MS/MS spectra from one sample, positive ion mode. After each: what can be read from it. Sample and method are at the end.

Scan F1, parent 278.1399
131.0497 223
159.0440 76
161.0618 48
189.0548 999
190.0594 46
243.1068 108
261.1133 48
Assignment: Ion C15H20NO4+, likely [M+NH4]+ of C15H16O4; structure open. Class: Coumarins and derivatives. RT = 382 s.
Peaks:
  131.0497 = C9H7O+
  159.0440 = C10H7O2+
  189.0548 = C11H9O3+
  261.1133 = C15H17O4+
Structure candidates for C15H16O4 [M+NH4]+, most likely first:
  Isomeranzin, COc1ccc2ccc(=O)oc2c1CC(=O)C(C)C 14%
  Meranzin, COc1ccc2ccc(=O)oc2c1CC1OC1(C)C 7%
  not listed 79%

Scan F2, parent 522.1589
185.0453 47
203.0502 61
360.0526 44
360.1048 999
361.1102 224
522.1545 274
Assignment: Ion C22H29NNaO12+, likely [M+Na]+ of C22H29NO12; structure open. RT = 204 s.
Peaks:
  185.0453 = C8H9O5+
  360.0526 = C11H15NNaO11+
  360.1048 = C16H19NNaO7+
  522.1545 = C22H29NNaO12+ (precursor)
Structure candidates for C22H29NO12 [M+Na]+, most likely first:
  O=C(Cc1c[nH]c2ccccc12)OC1C(O)C(O)C(O)C(OC2OC(CO)C(O)C(O)C2O)C1O 8%
  O=C(Cc1c[nH]c2ccccc12)OC1C(OC2(CO)OC(CO)C(O)C2O)OC(CO)C(O)C1O (in silico) 5%
  O=C(Cc1c[nH]c2ccccc12)OCC1OC(OC2(CO)OC(CO)C(O)C2O)C(O)C(O)C1O 5%
  not listed 82%

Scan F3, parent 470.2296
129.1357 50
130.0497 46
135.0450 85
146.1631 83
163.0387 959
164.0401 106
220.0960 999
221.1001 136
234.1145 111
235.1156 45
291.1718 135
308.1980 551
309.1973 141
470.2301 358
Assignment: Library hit: Di-caffeoyl-spermidine; C25H31N3O6; [M+H]+; O=C(C=Cc1ccc(O)c(O)c1)NCCCCNCCCNC(=O)C=Cc1ccc(O)c(O)c1. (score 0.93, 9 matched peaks). RT = 209 s.
Peaks:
  163.0387 = C9H7O3+ caffeoyl acylium
  220.0960 = C12H14NO3+ (*CCCNC(=O)C=Cc1ccc(O)c(O)c1)
  234.1145 = C16H14N2+•
  291.1718 = C16H23N2O3+
  309.1973 = C20H25N2O+
  470.2301 = C25H32N3O6+ (precursor)

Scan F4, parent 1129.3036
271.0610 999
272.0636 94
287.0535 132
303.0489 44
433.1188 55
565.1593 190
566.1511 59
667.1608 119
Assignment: The ion is C52H57O28+. RT = 242 s.
Peaks:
  271.0610 = C15H11O5+
  287.0535 = C15H11O6+
  303.0489 = C15H11O7+
  433.1188 = C14H25O15+
  667.1608 = C33H31O15+
Structure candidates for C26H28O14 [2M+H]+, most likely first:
  Apiin, O=c1cc(-c2ccc(O)cc2)oc2cc(OC3OC(CO)C(O)C(O)C3OC3OCC(O)(CO)C3O)cc(O)c12 17%
  not listed 83%

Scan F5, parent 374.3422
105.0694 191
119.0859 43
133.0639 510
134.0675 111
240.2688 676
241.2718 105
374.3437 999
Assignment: Ion C25H44NO+, likely [M]+ of C25H44NO; structure open. RT = 437 s.
Peaks:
  105.0694 = C8H9+
  119.0859 = C9H11+
  133.0639 = C9H9O+
  240.2688 = C16H34N+
  374.3437 = C25H44NO+ (precursor)
Structure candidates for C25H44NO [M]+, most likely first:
  CCCCCCCCCCCCCC[N+](C)(C)Cc1ccc(C(C)=O)cc1 (in silico) 20%
  not listed 80%

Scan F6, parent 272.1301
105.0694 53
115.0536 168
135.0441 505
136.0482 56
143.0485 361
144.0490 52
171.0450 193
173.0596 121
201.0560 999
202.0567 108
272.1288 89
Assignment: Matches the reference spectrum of Piperyline. Formula C16H17NO3, ion [M+H]+, structure O=C(C=CC=Cc1ccc2c(c1)OCO2)N1CCCC1. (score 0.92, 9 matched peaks). RT = 334 s.
Peaks:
  115.0536 = C9H7+
  135.0441 = C8H7O2+
  143.0485 = C10H7O+
  171.0450 = C11H7O2+
  173.0596 = C11H9O2+ (*C=CC=Cc1ccc2c(c1)OCO2)
  272.1288 = C16H18NO3+ (precursor)

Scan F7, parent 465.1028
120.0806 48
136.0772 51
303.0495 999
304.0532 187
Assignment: The ion is C21H21O12+. RT = 211 s.
Peaks:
  303.0495 = C15H11O7+

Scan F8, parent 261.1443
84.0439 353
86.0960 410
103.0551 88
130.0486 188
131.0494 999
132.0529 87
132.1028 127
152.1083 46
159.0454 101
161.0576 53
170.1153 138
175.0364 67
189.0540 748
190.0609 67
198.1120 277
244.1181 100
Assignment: Ion C11H21N2O5+, likely [M+H]+ of C11H20N2O5; structure open. Class: Carboxylic acids and derivatives. RT = 53 s.
Peaks:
  84.0439 = C4H6NO+
  86.0960 = C5H12N+
  103.0551 = C8H7+
  131.0494 = C9H7O+
  132.1028 = C6H14NO2+
  198.1120 = C10H16NO3+
  244.1181 = C11H18NO5+
Structure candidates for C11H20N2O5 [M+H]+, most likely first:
  gamma-Glutamylleucine, CC(C)CC(NC(=O)CCC(N)C(=O)O)C(=O)O 8%
  gamma-Glu-Ile, CCC(C)C(NC(=O)CCC(N)C(=O)O)C(=O)O 7%
  2-[[(4S)-4-amino-4-carboxybutanoyl]amino]hexanoic acid, CCCCC(NC(=O)CCC(N)C(=O)O)C(=O)O 4%
  not listed 81%

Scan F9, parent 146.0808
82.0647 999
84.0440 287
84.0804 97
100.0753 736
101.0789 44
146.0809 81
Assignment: Ion C6H12NO3+, likely [M+H]+ of C6H11NO3; structure open. Class: Carboxylic acids and derivatives. RT = 17 s.
Peaks:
  82.0647 = C5H8N+
  84.0440 = C4H6NO+
  84.0804 = C5H10N+
  100.0753 = C5H10NO+
  146.0809 = C6H12NO3+ (precursor)
Structure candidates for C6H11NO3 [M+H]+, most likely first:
  CN1CC(O)CC1C(=O)O 30%
  O=C(O)C1CCC(O)CN1 9%
  not listed 61%

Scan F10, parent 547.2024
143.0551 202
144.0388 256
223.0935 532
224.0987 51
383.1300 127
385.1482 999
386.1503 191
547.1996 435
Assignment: Ion C22H36NaO14+, likely [M+Na]+ of C22H36O14; structure open. RT = 203 s.
Peaks:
  223.0935 = C10H16NaO4+
  383.1300 = C16H24NaO9+
  547.1996 = C22H36NaO14+ (precursor)

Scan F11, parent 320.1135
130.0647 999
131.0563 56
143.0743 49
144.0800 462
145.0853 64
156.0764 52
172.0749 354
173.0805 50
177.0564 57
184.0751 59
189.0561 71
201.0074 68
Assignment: The ion is C16H18NO6+. RT = 206 s.
Peaks:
  130.0647 = C9H8N+
  144.0800 = C10H10N+
  172.0749 = C11H10NO+
  184.0751 = C12H10NO+

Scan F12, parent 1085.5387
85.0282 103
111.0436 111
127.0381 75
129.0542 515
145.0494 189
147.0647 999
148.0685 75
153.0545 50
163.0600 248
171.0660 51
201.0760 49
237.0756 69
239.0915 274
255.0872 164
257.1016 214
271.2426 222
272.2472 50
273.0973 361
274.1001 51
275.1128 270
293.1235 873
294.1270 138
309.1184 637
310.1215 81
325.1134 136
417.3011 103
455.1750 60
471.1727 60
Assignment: Putatively Capsianoside ii (C50H84O25, [M+H]+): C=CC(C)(CCC=C(C)CCC=C(C)CCC=C(C)COC1OC(C)C(O)C(OC2OC(COC3OC(C)C(O)C(O)C3O)C(O)C(O)C2O)C1O)OC1OC(CO)C(O)C(O)C1OC1OC(CO)C(O)C(O)C1O No standard was run, so an isomer is possible. (Prenol lipids). RT = 297 s.
Peaks:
  85.0282 = C4H5O2+
  111.0436 = C6H7O2+
  127.0381 = C6H7O3+
  129.0542 = C6H9O3+
  145.0494 = C6H9O4+
  147.0647 = C6H11O4+
  153.0545 = C8H9O3+
  163.0600 = C6H11O5+
  171.0660 = C8H11O4+
  201.0760 = C9H13O5+
  237.0756 = C12H13O5+
  239.0915 = C12H15O5+
  255.0872 = C12H15O6+
  257.1016 = C12H17O6+
  271.2426 = C20H31+
  273.0973 = C12H17O7+
  275.1128 = C12H19O7+
  293.1235 = C12H21O8+
  309.1184 = C12H21O9+
  325.1134 = C12H21O10+
  417.3011 = C26H41O4+
  455.1750 = C18H31O13+

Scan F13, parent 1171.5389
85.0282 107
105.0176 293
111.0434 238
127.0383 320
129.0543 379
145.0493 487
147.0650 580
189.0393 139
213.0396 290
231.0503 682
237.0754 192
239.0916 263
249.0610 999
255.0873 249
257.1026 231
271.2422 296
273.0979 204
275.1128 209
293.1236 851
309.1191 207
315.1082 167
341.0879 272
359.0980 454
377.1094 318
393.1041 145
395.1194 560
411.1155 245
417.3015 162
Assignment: The ion is C53H87O28+. Class: Prenol lipids. RT = 302 s.
Peaks:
  85.0282 = C4H5O2+
  105.0176 = C3H5O4+
  111.0434 = C6H7O2+
  127.0383 = C6H7O3+
  129.0543 = C6H9O3+
  145.0493 = C6H9O4+
  147.0650 = C6H11O4+
  189.0393 = C7H9O6+
  213.0396 = C9H9O6+
  231.0503 = C9H11O7+
  237.0754 = C12H13O5+
  239.0916 = C12H15O5+
  249.0610 = C9H13O8+
  255.0873 = C12H15O6+
  257.1026 = C12H17O6+
  271.2422 = C20H31+
  273.0979 = C12H17O7+
  275.1128 = C12H19O7+
  293.1236 = C12H21O8+
  309.1191 = C12H21O9+
  315.1082 = C14H19O8+
  341.0879 = C15H17O9+
  359.0980 = C15H19O10+
  377.1094 = C15H21O11+
  393.1041 = C15H21O12+
  395.1194 = C15H23O12+
  417.3015 = C26H41O4+

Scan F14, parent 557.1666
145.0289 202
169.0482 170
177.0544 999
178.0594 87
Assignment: The ion is C28H29O12+. Class: Cinnamic acids and derivatives. RT = 332 s.
Peaks:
  145.0289 = C9H5O2+
  169.0482 = C8H9O4+
  177.0544 = C10H9O3+

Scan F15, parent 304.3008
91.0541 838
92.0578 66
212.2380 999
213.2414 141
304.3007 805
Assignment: [M]+ of C21H38N: Benzododecinium, CCCCCCCCCCCC[N+](C)(C)Cc1ccccc1, or an isomer much like it. Class: Benzene and substituted derivatives. RT = 414 s.
Peaks:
  91.0541 = C7H7+
  212.2380 = C14H30N+
  304.3007 = C21H38N+ (precursor)
Structure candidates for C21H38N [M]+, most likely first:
  Benzododecinium, CCCCCCCCCCCC[N+](C)(C)Cc1ccccc1 97%
  not listed 3%

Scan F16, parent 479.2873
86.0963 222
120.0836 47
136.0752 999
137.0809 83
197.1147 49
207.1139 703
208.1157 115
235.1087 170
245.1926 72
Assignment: The ion is C24H39N4O6+. Class: Polypeptides. RT = 238 s.
Peaks:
  86.0963 = C5H12N+
  136.0752 = C8H10NO+
  207.1139 = C11H15N2O2+
  235.1087 = C12H15N2O3+

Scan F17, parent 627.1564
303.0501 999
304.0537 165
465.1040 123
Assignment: The ion is C27H31O17+. Class: Flavonoids. RT = 210 s.
Peaks:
  303.0501 = C15H11O7+
  465.1040 = C21H21O12+
Structure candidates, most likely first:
  Delphinidin 3,5-diglucoside, OCC1OC(Oc2cc3c(OC4OC(CO)C(O)C(O)C4O)cc(O)cc3[o+]c2-c2cc(O)c(O)c(O)c2)C(O)C(O)C1O as [M]+ 18%
  q-Gal-glu, O=c1c(OC2OC(CO)C(O)C(O)C2O)c(-c2ccc(O)c(O)c2)oc2cc(OC3OC(CO)C(O)C(O)C3O)cc(O)c12 as [M+H]+ 8%
  not listed 74%

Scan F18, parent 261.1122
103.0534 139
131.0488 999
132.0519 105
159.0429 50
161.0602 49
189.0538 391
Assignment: Level 2: Isomeranzin | C15H16O4 | [M+H]+ | c1cc2ccc(OC)c(CC(=O)C(C)C)c2oc1=O. Compound class: Phenylpropanoids and polyketides > Coumarins and derivatives. RT = 1 s.
Peaks:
  103.0534 = C8H7+
  131.0488 = C9H7O+
  159.0429 = C10H7O2+
  161.0602 = C10H9O2+
  189.0538 = C11H9O3+

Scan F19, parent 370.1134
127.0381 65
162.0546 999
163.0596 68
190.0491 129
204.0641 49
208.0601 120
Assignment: Ion C16H20NO9+, likely [M+H]+ of C16H19NO9; structure open. RT = 63 s.
Peaks:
  127.0381 = C6H7O3+
  162.0546 = C9H8NO2+
  190.0491 = C10H8NO3+
  204.0641 = C11H10NO3+
  208.0601 = C10H10NO4+

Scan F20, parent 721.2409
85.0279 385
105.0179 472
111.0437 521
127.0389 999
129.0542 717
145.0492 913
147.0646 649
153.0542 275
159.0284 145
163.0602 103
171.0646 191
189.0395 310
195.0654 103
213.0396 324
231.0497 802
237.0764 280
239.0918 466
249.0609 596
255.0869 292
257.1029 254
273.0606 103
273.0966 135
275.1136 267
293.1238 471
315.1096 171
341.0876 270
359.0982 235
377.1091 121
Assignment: Ion C27H45O22+, likely [M+H]+ of C27H44O22; structure open. RT = 302 s.
Peaks:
  85.0279 = C4H5O2+
  105.0179 = C3H5O4+
  111.0437 = C6H7O2+
  127.0389 = C6H7O3+
  129.0542 = C6H9O3+
  145.0492 = C6H9O4+
  147.0646 = C6H11O4+
  153.0542 = C8H9O3+
  159.0284 = C6H7O5+
  163.0602 = C6H11O5+
  171.0646 = C8H11O4+
  189.0395 = C7H9O6+
  195.0654 = C10H11O4+
  213.0396 = C9H9O6+
  231.0497 = C9H11O7+
  237.0764 = C12H13O5+
  239.0918 = C12H15O5+
  249.0609 = C9H13O8+
  255.0869 = C12H15O6+
  257.1029 = C12H17O6+
  273.0606 = C11H13O8+
  273.0966 = C12H17O7+
  275.1136 = C12H19O7+
  293.1238 = C12H21O8+
  341.0876 = C15H17O9+
  359.0982 = C15H19O10+
  377.1091 = C15H21O11+

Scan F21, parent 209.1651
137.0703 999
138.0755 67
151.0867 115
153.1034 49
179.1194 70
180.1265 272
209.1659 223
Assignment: Ion C12H21N2O+, likely [M+H]+ of C12H20N2O; structure open. Class: Diazines. RT = 314 s.
Peaks:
  137.0703 = C7H9N2O+
  151.0867 = C8H11N2O+
  180.1265 = C10H16N2O+•
  209.1659 = C12H21N2O+ (precursor)
Structure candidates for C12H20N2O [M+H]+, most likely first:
  Deoxyaspergillic acid, CCC(C)c1cnc(CC(C)C)c(=O)[nH]1 22%
  5-sec-Butyl-2-isopropyl-3-methoxypyrazine, CCC(C)c1cnc(C(C)C)c(OC)n1 15%
  3,6-Di-sec-butyl-2(1H)-pyrazinone, CCC(C)c1cnc(C(C)CC)c(=O)[nH]1 12%
  3-butan-2-yl-6-(2-methylpropyl)-1H-pyrazin-2-one, CCC(C)c1ncc(CC(C)C)nc1O (in silico) 6%
  5-Isobutyl-2-isopropyl-3-methoxypyrazine, COc1nc(CC(C)C)cnc1C(C)C 4%
  not listed 41%

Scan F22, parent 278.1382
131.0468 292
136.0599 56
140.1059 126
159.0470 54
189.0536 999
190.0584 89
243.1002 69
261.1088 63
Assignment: Ion C15H20NO4+, likely [M+NH4]+ of C15H16O4; structure open. Class: Coumarins and derivatives. RT = 63 s.
Peaks:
  189.0536 = C11H9O3+
  243.1002 = C15H15O3+
Structure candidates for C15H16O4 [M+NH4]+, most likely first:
  Isomeranzin, COc1ccc2ccc(=O)oc2c1CC(=O)C(C)C 14%
  Meranzin, COc1ccc2ccc(=O)oc2c1CC1OC1(C)C 7%
  not listed 79%

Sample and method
Source given for the study: food metagenome
Instrument: maXis
Method: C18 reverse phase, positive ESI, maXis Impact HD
Extract: ethanol-water
Material: food
Title: GFOP - Food - Plate1-26;28
